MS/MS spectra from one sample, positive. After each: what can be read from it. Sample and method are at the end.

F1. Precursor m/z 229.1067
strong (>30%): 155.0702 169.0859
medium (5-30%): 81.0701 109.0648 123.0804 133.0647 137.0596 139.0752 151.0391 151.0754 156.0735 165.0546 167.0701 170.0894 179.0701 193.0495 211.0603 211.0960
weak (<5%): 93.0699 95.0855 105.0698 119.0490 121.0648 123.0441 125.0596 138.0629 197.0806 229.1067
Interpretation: The ion is C11H17O5+. Confidence 1.00. It comes off at 59 s.
Peak formulas, by exact mass: 229.1067 precursor; 211.0960 C11H15O4+ loss of H2O; 179.0701 C10H11O3+ loss of CH6O2; 169.0859 C9H13O3+ loss of C2H4O2; 167.0701 C9H11O3+ loss of C2H6O2; 165.0546 C9H9O3+ loss of C2H8O2; 155.0702 C8H11O3+ loss of C3H6O2; 151.0754 C9H11O2+ loss of C2H6O3; 151.0391 C8H7O3+ loss of C3H10O2; 139.0752 C8H11O2+ loss of C3H6O3; 133.0647 C9H9O+ loss of C2H8O4; 123.0804 C8H11O+; 119.0490 C8H7O+; 109.0648 C7H9O+; 105.0698 C8H9+; 81.0701 C6H9+

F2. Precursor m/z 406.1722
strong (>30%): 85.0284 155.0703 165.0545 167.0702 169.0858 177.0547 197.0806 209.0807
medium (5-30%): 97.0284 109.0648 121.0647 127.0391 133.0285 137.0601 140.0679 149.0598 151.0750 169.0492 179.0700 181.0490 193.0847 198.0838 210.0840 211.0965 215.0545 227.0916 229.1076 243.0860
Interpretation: Ion C17H28NO10+, likely [M+NH4]+ of C17H24O10; structure open. Confidence 0.96. It comes off at 63 s.
Peak formulas, by exact mass: 243.0860 C11H15O6+; 229.1076 C11H17O5+; 227.0916 C11H15O5+; 215.0545 C9H11O6+; 211.0965 C11H15O4+; 209.0807 C11H13O4+; 197.0806 C10H13O4+; 181.0490 C9H9O4+; 179.0700 C10H11O3+; 177.0547 C10H9O3+; 169.0858 C9H13O3+; 169.0492 C8H9O4+; 167.0702 C9H11O3+; 165.0545 C9H9O3+; 155.0703 C8H11O3+; 151.0750 C9H11O2+; 149.0598 C9H9O2+; 133.0285 C8H5O2+; 127.0391 C6H7O3+; 109.0648 C7H9O+; 97.0284 C5H5O2+; 85.0284 C4H5O2+
Structure candidates for C17H24O10 [M+NH4]+, most likely first: COc1cc(C2OC3C(OC2CO)OC(CO)C(O)C3O)cc(OC)c1O, p=0.06; COc1ccc(C2OC3C(OC2CO)OC(CO)C(O)C3O)c(OC)c1O, p=0.06; something else, p=0.88

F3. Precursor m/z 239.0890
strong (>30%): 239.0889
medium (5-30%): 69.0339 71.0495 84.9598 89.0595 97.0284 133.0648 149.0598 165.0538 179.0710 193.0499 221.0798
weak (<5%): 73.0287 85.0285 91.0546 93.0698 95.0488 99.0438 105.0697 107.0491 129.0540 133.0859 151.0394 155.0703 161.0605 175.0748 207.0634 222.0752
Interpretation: The ion is C10H16NaO5+. This ion alone may not settle the call. Confidence 0.91. It comes off at 62 s.
Peak formulas, by exact mass: 239.0889 precursor; 207.0634 C9H12NaO4+ loss of CH4O; 179.0710 C10H11O3+ loss of H5NaO2; 165.0538 C9H9O3+ loss of CH7NaO2; 161.0605 C10H9O2+ loss of H7NaO3; 155.0703 C8H11O3+ loss of C2H5NaO2; 151.0394 C8H7O3+ loss of C2H9NaO2; 149.0598 C9H9O2+ loss of CH7NaO3; 133.0859 C6H13O3+; 133.0648 C9H9O+; 129.0540 C6H9O3+; 107.0491 C7H7O+; 105.0697 C8H9+; 99.0438 C5H7O2+; 97.0284 C5H5O2+; 95.0488 C6H7O+; 93.0698 C7H9+; 91.0546 C7H7+; 89.0595 C4H9O2+; 85.0285 C4H5O2+; 73.0287 C3H5O2+; 71.0495 C4H7O+; 69.0339 C4H5O+

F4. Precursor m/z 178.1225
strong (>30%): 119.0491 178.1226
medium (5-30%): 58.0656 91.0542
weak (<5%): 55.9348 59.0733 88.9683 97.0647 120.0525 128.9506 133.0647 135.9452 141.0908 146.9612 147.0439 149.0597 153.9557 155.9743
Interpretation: The ion is C11H16NO+. Confidence 1.00. It comes off at 51 s.
Peak formulas, by exact mass: 178.1226 precursor; 119.0491 C8H7O+ loss of C3H9N; 97.0647 C6H9O+ loss of C5H7N; 91.0542 C7H7+ loss of C4H9NO; 58.0656 C3H8N+
Structure candidates for C11H16NO [M]+, most likely first: (3-formylphenyl)methyl-trimethylazanium, C[N+](C)(C)Cc1cccc(C=O)c1, p=0.34; (2-formylphenyl)methyl-trimethylazanium, C[N+](C)(C)Cc1ccccc1C=O, p=0.27; trimethyl(phenacyl)azanium, C[N+](C)(C)CC(=O)c1ccccc1, p=0.16; (4-formylphenyl)methyl-trimethylazanium, C[N+](C)(C)Cc1ccc(C=O)cc1, p=0.04; something else, p=0.19

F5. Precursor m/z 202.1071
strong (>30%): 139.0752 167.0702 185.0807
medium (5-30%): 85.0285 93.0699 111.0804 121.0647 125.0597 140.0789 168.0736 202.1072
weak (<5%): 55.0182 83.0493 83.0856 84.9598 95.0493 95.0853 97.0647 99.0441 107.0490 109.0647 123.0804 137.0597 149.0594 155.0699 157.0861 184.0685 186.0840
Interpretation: Ion C9H16NO4+, likely [M+NH4]+ of C9H12O4; structure open. Confidence 0.99. It comes off at 48 s.
Peak formulas, by exact mass: 202.1072 precursor; 185.0807 C9H13O4+ loss of NH3; 167.0702 C9H11O3+ loss of H2O + NH3; 139.0752 C8H11O2+ loss of CH5NO2; 125.0597 C7H9O2+ loss of C2H7NO2; 111.0804 C7H11O+ loss of C2H5NO3; 97.0647 C6H9O+; 93.0699 C7H9+; 85.0285 C4H5O2+
Structure candidates for C9H12O4 [M+NH4]+, most likely first: 6-(5-oxooxolan-2-yl)oxan-2-one, O=C1CCCC(C2CCC(=O)O2)O1, p=0.07; CC1(C2CCC(=O)O2)CCC(=O)O1 (in silico), p=0.03; something else, p=0.90

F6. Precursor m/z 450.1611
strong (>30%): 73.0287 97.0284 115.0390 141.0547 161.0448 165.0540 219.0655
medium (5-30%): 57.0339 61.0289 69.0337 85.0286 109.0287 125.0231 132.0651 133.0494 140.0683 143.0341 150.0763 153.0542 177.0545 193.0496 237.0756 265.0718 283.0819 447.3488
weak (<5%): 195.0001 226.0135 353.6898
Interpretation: Level 3: related to the [M+NH4]+ ion of 2-(4-Hydroxy-3-methoxyphenoxy)-6-[(3,4,5-trihydroxyoxan-2-yl)oxymethyl]oxane-3,4,5-triol, COc1cc(OC2OC(COC3OCC(O)C(O)C3O)C(O)C(O)C2O)ccc1O, with -H2 (-2.0157 Da). So [M+NH4]+ of C18H24O12. The link is tentative. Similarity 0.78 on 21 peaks. It comes off at 51 s.
Peak formulas, by exact mass: 237.0756 C12H13O5+; 219.0655 C12H11O4+; 177.0545 C10H9O3+; 165.0540 C9H9O3+; 161.0448 C6H9O5+; 153.0542 C8H9O3+; 150.0763 C5H12NO4+; 143.0341 C6H7O4+; 141.0547 C7H9O3+; 133.0494 C5H9O4+; 132.0651 C5H10NO3+; 125.0231 C6H5O3+; 115.0390 C5H7O3+; 109.0287 C6H5O2+; 97.0284 C5H5O2+; 85.0286 C4H5O2+; 73.0287 C3H5O2+; 69.0337 C4H5O+; 61.0289 C2H5O2+; 57.0339 C3H5O+

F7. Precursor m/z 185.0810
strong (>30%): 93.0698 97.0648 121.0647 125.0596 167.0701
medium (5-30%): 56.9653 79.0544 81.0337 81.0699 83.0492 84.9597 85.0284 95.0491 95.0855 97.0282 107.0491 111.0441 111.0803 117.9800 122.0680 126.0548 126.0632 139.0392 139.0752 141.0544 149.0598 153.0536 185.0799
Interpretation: The ion is C9H13O4+. Confidence 1.00. It comes off at 34 s.
Peak formulas, by exact mass: 185.0799 precursor; 167.0701 C9H11O3+ loss of H2O; 153.0536 C8H9O3+ loss of CH4O; 149.0598 C9H9O2+ loss of 2 H2O; 141.0544 C7H9O3+ loss of C2H4O; 139.0752 C8H11O2+ loss of CH2O2; 139.0392 C7H7O3+ loss of C2H6O; 125.0596 C7H9O2+ loss of C2H4O2; 111.0803 C7H11O+ loss of C2H2O3; 111.0441 C6H7O2+ loss of C3H6O2; 107.0491 C7H7O+ loss of C2H6O3; 97.0648 C6H9O+ loss of C3H4O3; 97.0282 C5H5O2+ loss of C4H8O2; 95.0855 C7H11+ loss of C2H2O4; 95.0491 C6H7O+ loss of C3H6O3; 93.0698 C7H9+ loss of C2H4O4; 85.0284 C4H5O2+; 83.0492 C5H7O+; 81.0699 C6H9+; 81.0337 C5H5O+; 79.0544 C6H7+

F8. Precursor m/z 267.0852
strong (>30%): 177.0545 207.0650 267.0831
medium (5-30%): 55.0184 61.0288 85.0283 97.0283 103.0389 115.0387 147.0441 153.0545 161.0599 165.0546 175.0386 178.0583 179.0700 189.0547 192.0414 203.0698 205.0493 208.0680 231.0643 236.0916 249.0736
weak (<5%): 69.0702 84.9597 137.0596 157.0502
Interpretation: The ion is C13H15O6+. Confidence 0.95. It comes off at 39 s.
Peak formulas, by exact mass: 267.0831 precursor; 231.0643 C13H11O4+ loss of 2 H2O; 207.0650 C11H11O4+ loss of C2H4O2; 205.0493 C11H9O4+ loss of C2H6O2; 203.0698 C12H11O3+ loss of CH2O2 + H2O; 192.0414 C10H8O4+•; 189.0547 C11H9O3+ loss of C2H6O3; 179.0700 C10H11O3+ loss of C3H4O3; 177.0545 C10H9O3+ loss of C3H6O3; 175.0386 C10H7O3+ loss of C3H8O3; 165.0546 C9H9O3+; 161.0599 C10H9O2+; 153.0545 C8H9O3+; 147.0441 C9H7O2+; 115.0387 C5H7O3+; 103.0389 C4H7O3+; 97.0283 C5H5O2+; 85.0283 C4H5O2+; 61.0288 C2H5O2+; 55.0184 C3H3O+

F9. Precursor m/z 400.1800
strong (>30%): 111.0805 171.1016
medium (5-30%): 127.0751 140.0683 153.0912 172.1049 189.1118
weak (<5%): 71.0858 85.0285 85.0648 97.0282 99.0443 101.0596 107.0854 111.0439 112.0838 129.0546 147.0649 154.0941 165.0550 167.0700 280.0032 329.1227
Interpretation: Ion C15H30NO11+, likely [M+NH4]+ of C15H26O11; structure open. Class: Fatty Acyls. Confidence 0.93. It comes off at 54 s.
Peak formulas, by exact mass: 189.1118 C9H17O4+; 171.1016 C9H15O3+; 153.0912 C9H13O2+; 129.0546 C6H9O3+; 127.0751 C7H11O2+; 111.0805 C7H11O+

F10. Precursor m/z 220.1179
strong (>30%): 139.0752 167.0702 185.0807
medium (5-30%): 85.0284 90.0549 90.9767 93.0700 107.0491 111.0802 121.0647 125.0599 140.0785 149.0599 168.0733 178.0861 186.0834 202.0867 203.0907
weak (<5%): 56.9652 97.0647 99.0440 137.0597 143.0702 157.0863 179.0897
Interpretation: Ion C9H18NO5+, likely [M+NH4]+ of C9H14O5; structure open. Confidence 0.95. It comes off at 48 s.
Peak formulas, by exact mass: 203.0907 C9H15O5+ loss of NH3; 185.0807 C9H13O4+ loss of H2O + NH3; 167.0702 C9H11O3+ loss of 2 H2O + NH3; 149.0599 C9H9O2+ loss of H9NO3; 143.0702 C7H11O3+ loss of C2H7NO2; 139.0752 C8H11O2+ loss of CH7NO3; 125.0599 C7H9O2+ loss of C2H9NO3; 111.0802 C7H11O+; 107.0491 C7H7O+; 99.0440 C5H7O2+; 97.0647 C6H9O+; 93.0700 C7H9+; 85.0284 C4H5O2+
Structure candidates for C9H14O5 [M+NH4]+, most likely first: 4-oxononanedioic acid, O=C(O)CCCCC(=O)CCC(=O)O, p=0.06; 5-oxononanedioic acid, O=C(O)CCCC(=O)CCCC(=O)O, p=0.05; something else, p=0.89

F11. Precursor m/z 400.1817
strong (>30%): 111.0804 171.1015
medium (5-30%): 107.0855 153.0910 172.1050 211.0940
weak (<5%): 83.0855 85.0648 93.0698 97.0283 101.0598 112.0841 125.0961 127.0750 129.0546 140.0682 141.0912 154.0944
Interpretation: Ion C15H30NO11+, likely [M+NH4]+ of C15H26O11; structure open. Confidence 0.92. It comes off at 43 s.
Peak formulas, by exact mass: 171.1015 C9H15O3+; 153.0910 C9H13O2+; 127.0750 C7H11O2+; 111.0804 C7H11O+; 107.0855 C8H11+

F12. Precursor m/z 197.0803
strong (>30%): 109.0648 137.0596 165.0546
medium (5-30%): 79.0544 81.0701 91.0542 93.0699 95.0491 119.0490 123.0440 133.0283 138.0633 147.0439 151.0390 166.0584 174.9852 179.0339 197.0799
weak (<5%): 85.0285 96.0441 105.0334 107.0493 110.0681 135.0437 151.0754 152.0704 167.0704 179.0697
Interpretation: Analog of 1-(2,4-dihydroxy-5-methylphenyl)-2-(4-methylphenoxy)ethanone (Cc1ccc(OCC(=O)c2cc(C)c(O)cc2O)cc1); mass difference -76.0313, -C6H4. Likely C10H12O4, observed as [M+H]+. Treat the relationship as a lead only. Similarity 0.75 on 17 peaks. It comes off at 38 s.
Peak formulas, by exact mass: 197.0799 precursor; 179.0697 C10H11O3+ loss of H2O; 165.0546 C9H9O3+ loss of CH4O; 151.0754 C9H11O2+ loss of CH2O2; 151.0390 C8H7O3+ loss of C2H6O; 147.0439 C9H7O2+ loss of CH6O2; 123.0440 C7H7O2+ loss of C3H6O2; 119.0490 C8H7O+ loss of C2H6O3; 109.0648 C7H9O+ loss of C3H4O3; 107.0493 C7H7O+ loss of C3H6O3; 95.0491 C6H7O+; 93.0699 C7H9+; 91.0542 C7H7+; 81.0701 C6H9+; 79.0544 C6H7+

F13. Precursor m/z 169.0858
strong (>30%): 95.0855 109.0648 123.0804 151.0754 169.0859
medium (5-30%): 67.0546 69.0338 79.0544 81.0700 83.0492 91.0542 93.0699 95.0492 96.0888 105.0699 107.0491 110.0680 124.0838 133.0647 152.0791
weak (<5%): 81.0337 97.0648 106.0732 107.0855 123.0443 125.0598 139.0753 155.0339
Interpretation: The ion is C9H13O3+. Confidence 1.00. It comes off at 56 s.
Peak formulas, by exact mass: 169.0859 precursor; 151.0754 C9H11O2+ loss of H2O; 133.0647 C9H9O+ loss of 2 H2O; 123.0804 C8H11O+ loss of CH2O2; 109.0648 C7H9O+ loss of C2H4O2; 107.0855 C8H11+ loss of CH2O3; 107.0491 C7H7O+ loss of C2H6O2; 105.0699 C8H9+ loss of CH2O2 + H2O; 95.0855 C7H11+ loss of C2H2O3; 95.0492 C6H7O+ loss of C3H6O2; 93.0699 C7H9+ loss of C2H4O3; 91.0542 C7H7+ loss of C2H6O3; 83.0492 C5H7O+ loss of C4H6O2; 81.0700 C6H9+ loss of C3H4O3; 79.0544 C6H7+ loss of C3H6O3; 69.0338 C4H5O+; 67.0546 C5H7+

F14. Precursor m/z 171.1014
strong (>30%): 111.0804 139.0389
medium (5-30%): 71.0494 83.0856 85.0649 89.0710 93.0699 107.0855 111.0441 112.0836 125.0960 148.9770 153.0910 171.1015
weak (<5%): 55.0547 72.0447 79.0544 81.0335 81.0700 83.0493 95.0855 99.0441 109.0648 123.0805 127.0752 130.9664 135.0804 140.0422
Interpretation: Ion C9H15O3+, likely [M+H]+ of C9H14O3; structure open. Confidence 0.93. It comes off at 44 s.
Peak formulas, by exact mass: 171.1015 precursor; 153.0910 C9H13O2+ loss of H2O; 127.0752 C7H11O2+ loss of C2H4O; 125.0960 C8H13O+ loss of CH2O2; 111.0804 C7H11O+ loss of C2H4O2; 111.0441 C6H7O2+ loss of C3H8O; 107.0855 C8H11+ loss of CH2O2 + H2O; 93.0699 C7H9+ loss of C2H6O3; 85.0649 C5H9O+ loss of C4H6O2; 83.0856 C6H11+ loss of C3H4O3; 83.0493 C5H7O+ loss of C4H8O2; 81.0700 C6H9+ loss of C3H6O3; 71.0494 C4H7O+; 55.0547 C4H7+

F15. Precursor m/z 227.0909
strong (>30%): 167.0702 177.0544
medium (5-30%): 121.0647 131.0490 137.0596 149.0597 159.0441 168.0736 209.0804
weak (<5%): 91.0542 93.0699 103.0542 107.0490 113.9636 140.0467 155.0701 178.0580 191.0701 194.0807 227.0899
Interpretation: Ion C11H15O5+, likely [M+H]+ of C11H14O5; structure open. Confidence 0.98. It comes off at 29 s.
Peak formulas, by exact mass: 227.0899 precursor; 209.0804 C11H13O4+ loss of H2O; 177.0544 C10H9O3+ loss of CH6O2; 167.0702 C9H11O3+ loss of C2H4O2; 159.0441 C10H7O2+ loss of CH8O3; 149.0597 C9H9O2+ loss of C2H6O3; 131.0490 C9H7O+ loss of C2H8O4

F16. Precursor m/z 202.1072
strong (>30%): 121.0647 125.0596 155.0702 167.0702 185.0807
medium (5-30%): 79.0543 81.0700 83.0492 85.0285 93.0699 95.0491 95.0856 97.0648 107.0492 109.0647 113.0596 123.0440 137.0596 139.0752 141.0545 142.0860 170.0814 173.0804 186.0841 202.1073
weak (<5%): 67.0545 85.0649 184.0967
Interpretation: The ion is C9H16NO4+. Confidence 1.00. It comes off at 38 s.
Peak formulas, by exact mass: 202.1073 precursor; 185.0807 C9H13O4+ loss of NH3; 184.0967 C9H14NO3+ loss of H2O; 173.0804 C8H13O4+ loss of CH3N; 170.0814 C8H12NO3+ loss of CH4O; 167.0702 C9H11O3+ loss of H2O + NH3; 155.0702 C8H11O3+ loss of CH5NO; 141.0545 C7H9O3+ loss of C2H7NO; 139.0752 C8H11O2+ loss of CH5NO2; 125.0596 C7H9O2+ loss of C2H7NO2; 123.0440 C7H7O2+ loss of C2H9NO2; 113.0596 C6H9O2+ loss of C3H7NO2; 109.0647 C7H9O+ loss of C2H7NO3; 107.0492 C7H7O+ loss of C2H9NO3; 97.0648 C6H9O+; 95.0856 C7H11+; 95.0491 C6H7O+; 93.0699 C7H9+; 85.0649 C5H9O+; 85.0285 C4H5O2+; 83.0492 C5H7O+; 81.0700 C6H9+; 79.0543 C6H7+; 67.0545 C5H7+

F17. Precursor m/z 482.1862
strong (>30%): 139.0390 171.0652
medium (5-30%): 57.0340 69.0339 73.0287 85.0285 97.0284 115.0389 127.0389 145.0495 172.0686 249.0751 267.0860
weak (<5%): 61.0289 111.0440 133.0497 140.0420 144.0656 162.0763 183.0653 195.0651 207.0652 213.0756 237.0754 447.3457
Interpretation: Ion C19H32NO13+, likely [M+NH4]+ of C19H28O13; structure open. Class: Organooxygen compounds. Confidence 0.99. It comes off at 57 s.
Peak formulas, by exact mass: 249.0751 C13H13O5+; 195.0651 C10H11O4+; 171.0652 C8H11O4+; 145.0495 C6H9O4+; 139.0390 C7H7O3+; 133.0497 C5H9O4+; 127.0389 C6H7O3+; 115.0389 C5H7O3+; 97.0284 C5H5O2+; 85.0285 C4H5O2+; 73.0287 C3H5O2+; 69.0339 C4H5O+; 57.0340 C3H5O+
Structure candidates for C19H28O13 [M+NH4]+, most likely first: COc1cc(OC2OC(COC3OCC(O)C(O)C3O)C(O)C(O)C2O)cc(OC)c1O (in silico), p=0.15; COc1cc(O)cc(OC)c1OC1OC(COC2OCC(O)C(O)C2O)C(O)C(O)C1O, p=0.08; something else, p=0.77

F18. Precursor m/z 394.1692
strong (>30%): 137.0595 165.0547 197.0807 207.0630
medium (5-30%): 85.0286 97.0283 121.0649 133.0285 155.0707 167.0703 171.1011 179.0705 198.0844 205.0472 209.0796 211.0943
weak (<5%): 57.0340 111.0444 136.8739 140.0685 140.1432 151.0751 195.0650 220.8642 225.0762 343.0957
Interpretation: Ion C16H28NO10+, likely [M+NH4]+ of C16H24O10; structure open. Confidence 0.96. It comes off at 41 s.
Peak formulas, by exact mass: 197.0807 C10H13O4+; 195.0650 C10H11O4+; 179.0705 C10H11O3+; 171.1011 C9H15O3+; 167.0703 C9H11O3+; 165.0547 C9H9O3+; 155.0707 C8H11O3+; 151.0751 C9H11O2+; 133.0285 C8H5O2+; 97.0283 C5H5O2+; 85.0286 C4H5O2+
Structure candidates for C16H24O10 [M+NH4]+, most likely first: 6-O-methylcatalpol, COC1C2C=COC(OC3OC(CO)C(O)C(O)C3O)C2C2(CO)OC12, p=0.21; something else, p=0.79

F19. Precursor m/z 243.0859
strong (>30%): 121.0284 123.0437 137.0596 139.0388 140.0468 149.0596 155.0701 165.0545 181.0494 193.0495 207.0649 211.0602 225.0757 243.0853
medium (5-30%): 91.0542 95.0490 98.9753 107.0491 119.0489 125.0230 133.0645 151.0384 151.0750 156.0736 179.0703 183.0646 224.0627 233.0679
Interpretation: Ion C11H15O6+, likely [M+H]+ of C11H14O6; structure open. Confidence 0.97. It comes off at 66 s.
Peak formulas, by exact mass: 243.0853 precursor; 225.0757 C11H13O5+ loss of H2O; 211.0602 C10H11O5+ loss of CH4O; 207.0649 C11H11O4+ loss of 2 H2O; 193.0495 C10H9O4+ loss of CH6O2; 183.0646 C9H11O4+ loss of C2H4O2; 181.0494 C9H9O4+ loss of C2H6O2; 179.0703 C10H11O3+ loss of CH2O2 + H2O; 165.0545 C9H9O3+ loss of C2H6O3; 155.0701 C8H11O3+ loss of C3H4O3; 151.0750 C9H11O2+ loss of C2H4O4; 151.0384 C8H7O3+ loss of C3H8O3; 149.0596 C9H9O2+ loss of C2H6O4; 140.0468 C7H8O3+•; 139.0388 C7H7O3+; 133.0645 C9H9O+; 125.0230 C6H5O3+; 123.0437 C7H7O2+; 121.0284 C7H5O2+; 119.0489 C8H7O+; 107.0491 C7H7O+; 95.0490 C6H7O+; 91.0542 C7H7+
Structure candidates for C11H14O6 [M+H]+, most likely first: 2,3-dihydroxy-1-(4-hydroxy-3,5-dimethoxyphenyl)propan-1-one, COc1cc(C(=O)C(O)CO)cc(OC)c1O, p=0.07; COC(=O)C1=COC2OCC3(O)C(O)CC1C23, p=0.06; COC(=O)C1=COC(O)C2C(C)OC(=O)CC12, p=0.04; something else, p=0.83

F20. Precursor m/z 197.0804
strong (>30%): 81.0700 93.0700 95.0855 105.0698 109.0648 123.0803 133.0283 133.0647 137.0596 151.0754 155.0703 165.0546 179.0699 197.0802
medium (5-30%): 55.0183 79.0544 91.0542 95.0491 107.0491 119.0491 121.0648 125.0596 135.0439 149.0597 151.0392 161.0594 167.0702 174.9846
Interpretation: The ion is C10H13O4+. Confidence 1.00. It comes off at 62 s.
Peak formulas, by exact mass: 197.0802 precursor; 179.0699 C10H11O3+ loss of H2O; 167.0702 C9H11O3+ loss of CH2O; 165.0546 C9H9O3+ loss of CH4O; 161.0594 C10H9O2+ loss of 2 H2O; 155.0703 C8H11O3+ loss of C2H2O; 151.0754 C9H11O2+ loss of CH2O2; 151.0392 C8H7O3+ loss of C2H6O; 149.0597 C9H9O2+ loss of CH4O2; 135.0439 C8H7O2+ loss of C2H6O2; 133.0647 C9H9O+ loss of CH2O2 + H2O; 133.0283 C8H5O2+ loss of C2H8O2; 125.0596 C7H9O2+ loss of C3H4O2; 123.0803 C8H11O+ loss of C2H2O3; 119.0491 C8H7O+ loss of C2H6O3; 109.0648 C7H9O+ loss of C3H4O3; 107.0491 C7H7O+ loss of C3H6O3; 105.0698 C8H9+ loss of C2H4O4; 95.0855 C7H11+; 95.0491 C6H7O+; 93.0700 C7H9+; 91.0542 C7H7+; 81.0700 C6H9+; 79.0544 C6H7+; 55.0183 C3H3O+

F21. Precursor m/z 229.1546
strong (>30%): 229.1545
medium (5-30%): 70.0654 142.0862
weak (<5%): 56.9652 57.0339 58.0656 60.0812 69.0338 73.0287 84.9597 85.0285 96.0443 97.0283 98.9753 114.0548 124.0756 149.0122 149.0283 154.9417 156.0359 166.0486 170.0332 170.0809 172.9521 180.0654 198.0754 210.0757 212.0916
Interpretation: The ion is C11H21N2O3+. Confidence 0.93. It comes off at 18 s.
Peak formulas, by exact mass: 229.1545 precursor; 170.0809 C8H12NO3+ loss of C3H9N; 142.0862 C7H12NO2+ loss of C4H9NO; 124.0756 C7H10NO+; 114.0548 C5H8NO2+; 97.0283 C5H5O2+; 96.0443 C5H6NO+; 85.0285 C4H5O2+; 73.0287 C3H5O2+; 70.0654 C4H8N+; 69.0338 C4H5O+; 60.0812 C3H10N+; 58.0656 C3H8N+; 57.0339 C3H5O+

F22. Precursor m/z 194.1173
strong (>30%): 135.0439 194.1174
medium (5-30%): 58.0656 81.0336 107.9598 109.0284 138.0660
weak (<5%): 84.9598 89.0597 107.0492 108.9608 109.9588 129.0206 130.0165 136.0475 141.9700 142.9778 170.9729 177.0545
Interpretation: The ion is C11H16NO2+. Confidence 1.00. It comes off at 13 s.
Peak formulas, by exact mass: 194.1174 precursor; 135.0439 C8H7O2+ loss of C3H9N; 109.0284 C6H5O2+ loss of C5H11N; 107.0492 C7H7O+ loss of C4H9NO; 81.0336 C5H5O+; 58.0656 C3H8N+
Structure candidates for C11H16NO2 [M]+, most likely first: (4-carboxyphenyl)methyl-trimethylazanium, C[N+](C)(C)Cc1ccc(C(=O)O)cc1, p=0.30; (3-carboxyphenyl)methyl-trimethylazanium, C[N+](C)(C)Cc1cccc(C(=O)O)c1, p=0.04; something else, p=0.66

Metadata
Organism: Mus musculus
Acquired on: Q Exactive
Study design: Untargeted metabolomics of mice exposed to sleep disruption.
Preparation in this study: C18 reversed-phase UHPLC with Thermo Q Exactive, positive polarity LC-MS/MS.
Strain: C57BL/6N
Treatment: sleep disruption (group not specified)
Method: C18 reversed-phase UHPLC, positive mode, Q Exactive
Dataset: ONR MouseStudy
Tags: Sleep disruption
